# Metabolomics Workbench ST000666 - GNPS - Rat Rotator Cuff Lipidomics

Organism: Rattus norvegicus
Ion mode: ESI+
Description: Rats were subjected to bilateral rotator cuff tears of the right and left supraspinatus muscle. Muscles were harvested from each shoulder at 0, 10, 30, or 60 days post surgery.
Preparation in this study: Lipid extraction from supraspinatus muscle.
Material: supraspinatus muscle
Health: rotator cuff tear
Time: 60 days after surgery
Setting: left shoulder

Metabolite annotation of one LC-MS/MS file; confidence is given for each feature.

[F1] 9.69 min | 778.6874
479.407 (58), 481.423 (186), 505.424 (116, C32H57O4+), 519.441 (78, C33H59O4+), 533.454 (62), 561.486 (66, C36H65O4+), 575.500 (83), 589.517 (67, C38H69O4+ (loss of C10H23NO2)), 603.533 (72, C39H71O4+ (loss of C9H21NO2)), 778.689 (999, C48H92NO6+ (precursor))
ID: triacylglycerol; TG 45:2; C48H88O6; [M+NH4]+.

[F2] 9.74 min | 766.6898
467.409 (683, C29H55O4+), 493.424 (999, C31H57O4+), 495.440 (570, C31H59O4+), 521.455 (709, C33H61O4+), 523.473 (181, C33H63O4+), 549.487 (596, C35H65O4+), 551.503 (61, C35H67O4+), 577.518 (742, C37H69O4+ (loss of C10H23NO2)), 740.677 (52, C45H90NO6+ (loss of C2H2)), 766.689 (895, C47H92NO6+ (precursor))
ID: triacylglycerol; TG 44:1; C47H88O6; [M+NH4]+. Only the total of carbons and double bonds is known.

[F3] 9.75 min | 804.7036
507.440 (100, C32H59O4+), 531.440 (76, C34H59O4+), 533.455 (61, C34H61O4+), 545.456 (61, C35H61O4+), 547.471 (134, C35H63O4+), 559.471 (87, C36H63O4+), 575.502 (76, C37H67O4+), 577.518 (60, C37H69O4+), 781.695 (73), 804.706 (999, C50H94NO6+ (precursor))
ID: triacylglycerol; TG 47:3; C50H90O6; [M+NH4]+.

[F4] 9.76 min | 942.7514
311.257 (30, C19H35O3+), 597.486 (158, C39H65O4+), 621.486 (154, C41H65O4+), 623.502 (59, C41H67O4+), 645.483 (11), 671.502 (36, C45H67O4+), 897.696 (56, C59H93O6+ (loss of C2H7N)), 925.726 (63, C61H97O6+ (loss of NH3)), 933.782 (144), 942.752 (999, C61H100NO6+ (precursor))
ID: [M+NH4]+ of TG 58:11, C61H96O6 (rule-based lipid annotation).

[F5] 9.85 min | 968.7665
337.274 (29, C21H37O3+), 339.289 (15, C21H39O3+), 623.503 (224, C41H67O4+), 647.502 (184, C43H67O4+), 649.517 (73, C43H69O4+), 669.486 (19, C45H65O4+), 671.502 (38, C45H67O4+), 935.777 (60), 951.743 (73, C63H99O6+ (loss of NH3)), 968.767 (999, C63H102NO6+ (precursor))
ID: Composition C63H102NO6+; not identified further. Likely class: Glycerolipids.

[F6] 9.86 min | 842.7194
521.456 (86, C33H61O4+), 523.471 (211, C33H63O4+), 569.455 (120, C37H61O4+), 575.502 (136, C37H67O4+), 577.518 (95, C37H69O4+), 597.487 (62, C39H65O4+), 797.661 (86), 825.696 (89, C53H93O6+ (loss of NH3)), 839.668 (89), 842.721 (999, C53H96NO6+ (precursor))
ID: Lipid: TG 50:5 (C53H92O6, [M+NH4]+).

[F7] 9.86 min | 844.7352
263.238 (78, C18H31O+), 545.455 (260, C35H61O4+), 547.469 (999), 573.485 (969), 575.500 (117), 599.501 (566), 601.517 (210, C39H69O4+), 809.699 (74, C53H93O5+ (loss of H2O + NH3)), 827.710 (475, C53H95O6+ (loss of NH3)), 844.735 (719, C53H98NO6+ (precursor))
ID: [M+NH4]+ of TG 50:4, C53H94O6 (rule-based lipid annotation).

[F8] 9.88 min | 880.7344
197.081 (39, C10H13O4+), 535.470 (166, C34H63O4+), 575.501 (44, C37H67O4+), 578.522 (29), 607.470 (33, C40H63O4+), 621.483 (29), 623.502 (46, C41H67O4+), 863.699 (73), 877.726 (477), 880.737 (999, C56H98NO6+ (precursor))
ID: Lipid: TG 53:7 (C56H94O6, [M+NH4]+).

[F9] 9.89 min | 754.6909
453.391 (153), 467.412 (91, C29H55O4+), 481.423 (382), 495.441 (148, C31H59O4+), 509.460 (226), 523.472 (66, C33H63O4+), 537.498 (103), 565.520 (127, C36H69O4+ (loss of C10H23NO2)), 579.534 (147, C37H71O4+ (loss of C9H21NO2)), 754.689 (999, C46H92NO6+ (precursor))
ID: Level 3: TG 43:0 | C46H88O6 | [M+NH4]+. Only the total of carbons and double bonds is known.

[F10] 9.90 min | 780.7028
481.424 (149, C30H57O4+), 507.439 (224, C32H59O4+), 509.456 (169, C32H61O4+), 521.456 (169, C33H61O4+), 523.472 (64, C33H63O4+), 535.471 (175, C34H63O4+), 549.486 (90, C35H65O4+), 563.502 (75, C36H67O4+), 754.688 (98), 780.706 (999, C48H94NO6+ (precursor))
ID: [M+NH4]+ of TG 45:1, C48H90O6 (rule-based lipid annotation).

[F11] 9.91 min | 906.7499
561.486 (250, C36H65O4+), 585.487 (18, C38H65O4+), 601.514 (17), 609.484 (50), 647.503 (54, C43H67O4+), 849.689 (38, C54H91NO6+•), 885.675 (331), 885.758 (125), 889.724 (55), 906.752 (999, C58H100NO6+ (precursor))
ID: [M+NH4]+ of TG 55:8, C58H96O6 (rule-based lipid annotation).

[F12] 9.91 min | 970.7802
623.501 (98, C41H67O4+), 624.506 (84), 625.512 (144), 647.499 (25), 649.517 (166, C43H69O4+), 651.531 (51), 673.517 (57, C45H69O4+), 932.770 (31, C60H102NO6+ (loss of C3H2)), 953.755 (104, C63H101O6+ (loss of NH3)), 970.778 (999, C63H104NO6+ (precursor))
ID: triacylglycerol; TG 60:11; C63H100O6; [M+NH4]+. Only the total of carbons and double bonds is known.

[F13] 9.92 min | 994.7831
623.500 (29), 624.504 (24), 625.510 (49, C40H67NO4+•), 647.500 (44), 649.517 (339, C43H69O4+), 673.516 (38, C45H69O4+), 695.501 (31, C47H67O4+), 970.781 (155), 977.756 (38, C65H101O6+ (loss of NH3)), 994.782 (999, C65H104NO6+ (precursor))
ID: Likely formula C65H100O6 ([M+NH4]+, ion C65H104NO6+).

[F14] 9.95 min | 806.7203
509.456 (288, C32H61O4+), 533.456 (206, C34H61O4+), 535.471 (99, C34H63O4+), 547.471 (243, C35H63O4+), 549.486 (75, C35H65O4+), 561.487 (235, C36H65O4+), 573.487 (95), 575.502 (151, C37H67O4+), 649.517 (40), 806.721 (999, C50H96NO6+ (precursor))
ID: [M+NH4]+ of TG 47:2, C50H92O6 (rule-based lipid annotation).

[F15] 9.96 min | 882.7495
549.486 (35, C35H65O4+), 561.486 (228, C36H65O4+), 575.501 (24), 585.485 (47, C38H65O4+), 595.469 (28), 597.486 (33, C39H65O4+), 623.501 (55, C41H67O4+), 865.725 (93, C56H97O6+ (loss of NH3)), 875.708 (656), 882.751 (999, C56H100NO6+ (precursor))
ID: Lipid: TG 53:6 (C56H96O6, [M+NH4]+).

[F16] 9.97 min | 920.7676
337.274 (130, C21H37O3+), 573.487 (96, C37H65O4+), 575.502 (108, C37H67O4+), 599.500 (795), 601.515 (677), 621.486 (305, C41H65O4+), 623.501 (548, C41H67O4+), 625.518 (130, C41H69O4+), 903.741 (514, C59H99O6+ (loss of NH3)), 920.767 (999, C59H102NO6+ (precursor))
ID: triacylglycerol; TG 56:8; C59H98O6; [M+NH4]+.

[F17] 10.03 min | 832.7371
521.456 (68, C33H61O4+), 535.471 (157, C34H63O4+), 537.487 (85, C34H65O4+), 547.471 (183, C35H63O4+), 549.487 (263, C35H65O4+), 559.471 (217, C36H63O4+), 561.486 (108, C36H65O4+), 573.487 (152, C37H65O4+), 575.502 (432, C37H67O4+), 832.736 (999, C52H98NO6+ (precursor))
ID: Level 3: TG 49:3 | C52H94O6 | [M+NH4]+.

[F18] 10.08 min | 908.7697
561.486 (31, C36H65O4+), 563.501 (191, C36H67O4+), 575.500 (30), 587.501 (40, C38H67O4+), 589.517 (58, C38H69O4+), 609.486 (30, C40H65O4+), 858.753 (31, C54H100NO6+ (loss of C4H2)), 861.763 (273), 891.739 (60), 908.766 (999, C58H102NO6+ (precursor))
ID: Lipid: TG 55:7 (C58H98O6, [M+NH4]+).

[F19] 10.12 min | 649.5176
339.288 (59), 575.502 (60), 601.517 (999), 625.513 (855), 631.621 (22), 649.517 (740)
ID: No confident match or formula.

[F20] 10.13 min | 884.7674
547.471 (133, C35H63O4+), 549.487 (312, C35H65O4+), 573.487 (342, C37H65O4+), 575.502 (330, C37H67O4+), 587.502 (148, C38H67O4+), 589.518 (75, C38H69O4+), 599.502 (69, C39H67O4+), 601.518 (166, C39H69O4+), 867.741 (126, C56H99O6+ (loss of NH3)), 884.767 (999, C56H102NO6+ (precursor))
ID: Lipid: TG 53:5 (C56H98O6, [M+NH4]+).

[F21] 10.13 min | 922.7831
287.238 (141, C20H31O+), 339.290 (134, C21H39O3+), 575.500 (460), 601.515 (999), 603.530 (138), 623.500 (522), 625.515 (602), 649.516 (420), 905.754 (630), 922.781 (835, C59H104NO6+ (precursor))
ID: triacylglycerol; TG 56:7; C59H100O6; [M+NH4]+.

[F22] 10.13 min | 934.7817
337.274 (78, C21H37O3+), 339.291 (79, C21H39O3+), 575.502 (251, C37H67O4+), 589.518 (246, C38H69O4+), 601.518 (782, C39H69O4+), 623.502 (242, C41H67O4+), 625.518 (351, C41H69O4+), 649.518 (216, C43H69O4+), 905.760 (81, C59H101O6+ (loss of CH3N)), 934.784 (999, C60H104NO6+ (precursor))
ID: triacylglycerol; TG 57:8; C60H100O6; [M+NH4]+.

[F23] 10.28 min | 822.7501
239.238 (69, C16H31O+), 521.456 (116, C33H61O4+), 523.469 (818), 549.484 (999), 550.476 (192), 551.499 (726), 552.493 (52), 577.515 (850), 805.726 (76, C51H97O6+ (loss of NH3)), 822.750 (419, C51H100NO6+ (precursor))
ID: Level 3: TG 48:1 | C51H96O6 | [M+NH4]+. Only the total of carbons and double bonds is known.

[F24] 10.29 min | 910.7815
563.501 (20, C36H67O4+), 565.517 (203, C36H69O4+), 589.518 (64, C38H69O4+), 591.534 (25, C38H71O4+), 623.503 (64, C41H67O4+), 637.518 (54, C42H69O4+), 863.775 (145, C57H101NO4+•), 865.729 (239, C56H97O6+ (loss of C2H7N)), 893.756 (57, C58H101O6+ (loss of NH3)), 910.783 (999, C58H104NO6+ (precursor))
ID: Composition C58H104NO6+; not identified further. Likely class: Glycerolipids.

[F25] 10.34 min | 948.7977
341.307 (21, C21H41O3+), 603.534 (234, C39H71O4+), 627.534 (103, C41H71O4+), 647.503 (58, C43H67O4+), 649.520 (24, C43H69O4+), 651.534 (40, C43H71O4+), 891.794 (28), 907.769 (341, C58H101NO6+•), 931.774 (55, C61H103O6+ (loss of NH3)), 948.800 (999, C61H106NO6+ (precursor))
ID: Composition C61H106NO6+; not identified further.

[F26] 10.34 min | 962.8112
603.533 (425, C39H71O4+), 627.531 (209), 647.500 (134), 649.515 (37), 651.533 (78, C43H71O4+), 880.742 (48, C56H98NO6+ (loss of C6H10)), 907.768 (118, C58H101NO6+•), 931.769 (87), 948.797 (999), 962.813 (211, C62H108NO6+ (precursor))
ID: Level 3: TG 59:8 | C62H104O6 | [M+NH4]+.

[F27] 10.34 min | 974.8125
603.532 (78), 627.533 (76, C41H71O4+), 629.546 (116), 647.502 (36, C43H67O4+), 653.548 (123, C43H73O4+), 673.516 (39, C45H69O4+), 948.800 (222, C61H106NO6+ (loss of C2H2)), 957.789 (60, C63H105O6+ (loss of NH3)), 962.815 (100), 974.815 (999, C63H108NO6+ (precursor))
ID: Composition C63H108NO6+; not identified further. Likely class: Glycerolipids.

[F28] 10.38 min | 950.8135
601.517 (48, C39H69O4+), 603.532 (267, C39H71O4+), 623.501 (38, C41H67O4+), 629.548 (162, C41H73O4+), 649.517 (157, C43H69O4+), 651.533 (141, C43H71O4+), 653.548 (159, C43H73O4+), 929.755 (211), 933.787 (246, C61H105O6+ (loss of NH3)), 950.812 (999, C61H108NO6+ (precursor))
ID: [M+NH4]+ of TG 58:7, C61H104O6 (rule-based lipid annotation).

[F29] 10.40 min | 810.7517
184.073 (33), 509.454 (23), 523.471 (40), 537.486 (417, C34H65O4+), 551.503 (201, C35H67O4+), 565.520 (39), 601.518 (999), 810.754 (530, C50H100NO6+ (precursor))
ID: Level 3: TG 47:0 | C50H96O6 | [M+NH4]+.

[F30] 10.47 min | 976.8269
629.546 (44), 631.564 (212, C41H75O4+), 649.516 (54), 655.563 (36, C43H75O4+), 677.548 (48, C45H73O4+), 905.752 (30, C58H99NO6+•), 921.749 (32), 941.824 (203, C63H107NO4+•), 959.803 (76, C63H107O6+ (loss of NH3)), 976.828 (999, C63H110NO6+ (precursor))
ID: Composition C63H110NO6+; not identified further. Likely class: Glycerolipids.
